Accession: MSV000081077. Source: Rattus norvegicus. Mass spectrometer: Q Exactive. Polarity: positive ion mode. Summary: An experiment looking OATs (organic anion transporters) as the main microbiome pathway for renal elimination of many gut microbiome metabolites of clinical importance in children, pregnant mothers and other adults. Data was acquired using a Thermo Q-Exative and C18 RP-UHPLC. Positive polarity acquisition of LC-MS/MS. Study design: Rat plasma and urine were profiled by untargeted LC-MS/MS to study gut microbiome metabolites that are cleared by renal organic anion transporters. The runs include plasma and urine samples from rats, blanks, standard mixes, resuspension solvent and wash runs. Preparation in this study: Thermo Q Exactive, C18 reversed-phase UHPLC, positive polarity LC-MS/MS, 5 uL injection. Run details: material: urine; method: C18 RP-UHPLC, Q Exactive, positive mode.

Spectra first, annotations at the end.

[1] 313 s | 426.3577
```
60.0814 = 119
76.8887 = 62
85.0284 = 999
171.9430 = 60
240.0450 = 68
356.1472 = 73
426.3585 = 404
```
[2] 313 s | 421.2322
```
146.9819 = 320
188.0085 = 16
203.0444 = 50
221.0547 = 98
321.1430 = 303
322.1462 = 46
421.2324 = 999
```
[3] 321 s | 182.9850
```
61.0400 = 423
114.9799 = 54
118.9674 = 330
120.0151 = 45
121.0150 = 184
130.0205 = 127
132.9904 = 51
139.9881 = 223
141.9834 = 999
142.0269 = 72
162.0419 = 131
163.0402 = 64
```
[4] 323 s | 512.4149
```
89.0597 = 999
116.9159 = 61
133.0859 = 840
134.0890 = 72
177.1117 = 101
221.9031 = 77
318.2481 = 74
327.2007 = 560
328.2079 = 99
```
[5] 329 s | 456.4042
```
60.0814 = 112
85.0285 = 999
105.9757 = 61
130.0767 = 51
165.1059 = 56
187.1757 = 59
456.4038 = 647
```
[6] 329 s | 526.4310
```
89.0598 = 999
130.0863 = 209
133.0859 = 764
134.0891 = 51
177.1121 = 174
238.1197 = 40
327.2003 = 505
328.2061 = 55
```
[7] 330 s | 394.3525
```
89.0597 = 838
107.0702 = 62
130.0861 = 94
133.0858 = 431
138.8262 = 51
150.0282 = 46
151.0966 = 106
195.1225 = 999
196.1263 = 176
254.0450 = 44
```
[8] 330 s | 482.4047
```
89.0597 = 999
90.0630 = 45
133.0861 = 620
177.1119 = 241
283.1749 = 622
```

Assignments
1 (426.3577): The ion is C25H48NO4+. Class: Fatty Acyls.
Annotated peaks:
426.3585 C25H48NO4+ (precursor)
85.0284 C4H5O2+
60.0814 C3H10N+
2 (421.2322): Ion C18H39NaO7P+, likely [M+Na]+ of C18H39O7P; structure open.
Annotated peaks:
421.2324 C18H39NaO7P+ (precursor)
321.1430 C12H27NaO6P+
221.0547 C6H15NaO5P+
203.0444 C6H13NaO4P+
146.9819 C2H5NaO4P+
Possible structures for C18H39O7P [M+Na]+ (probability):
0.17 Tri(butoxyethyl)phosphate, CCCCOCCOP(=O)(OCCOCCCC)OCCOCCCC
0.83 none of these
3 (182.9850): Unassigned.
4 (512.4149): Ion C26H58NO8+, likely [M+NH4]+ of C26H54O8; structure open.
Annotated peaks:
327.2007 C14H31O8+
177.1117 C8H17O4+
133.0859 C6H13O3+
89.0597 C4H9O2+
Possible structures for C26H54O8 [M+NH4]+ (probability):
0.30 Dodecylheptaglycol, CCCCCCCCCCCCOCCOCCOCCOCCOCCOCCOCCO
0.05 CCCCCCCCCCC(C)OCCOCCOCCOCCOCCOCCOCCO (in silico)
0.65 none of these
5 (456.4042): The ion is C27H54NO4+. Class: Fatty Acyls.
Annotated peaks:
456.4038 C27H54NO4+ (precursor)
85.0285 C4H5O2+
60.0814 C3H10N+
6 (526.4310): The ion is C27H60NO8+.
Annotated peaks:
327.2003 C14H31O8+
7 (394.3525): Ion C21H48NO5+, likely [M+NH4]+ of C21H44O5; structure open.
Annotated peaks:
195.1225 C8H19O5+
151.0966 C6H15O4+
107.0702 C4H11O3+
Possible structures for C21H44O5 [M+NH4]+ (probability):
0.13 2-[2-[2-(2-tridecoxyethoxy)ethoxy]ethoxy]ethanol, CCCCCCCCCCCCCOCCOCCOCCOCCO
0.06 2-[2-[2-(2-tridecan-7-yloxyethoxy)ethoxy]ethoxy]ethanol, CCCCCCC(CCCCCC)OCCOCCOCCOCCO
0.04 CCCCCCCCCCCC(C)OCCOCCOCCOCCO (in silico)
0.77 none of these
8 (482.4047): Ion C25H56NO7+, likely [M+NH4]+ of C25H52O7; structure open.
Annotated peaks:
283.1749 C12H27O7+
Possible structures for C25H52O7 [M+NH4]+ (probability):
0.28 CCCCCCCCCCCCCOCCOCCOCCOCCOCCOCCO
0.06 CCCCCCCCCCCC(C)OCCOCCOCCOCCOCCOCCO (in silico)
0.66 none of these
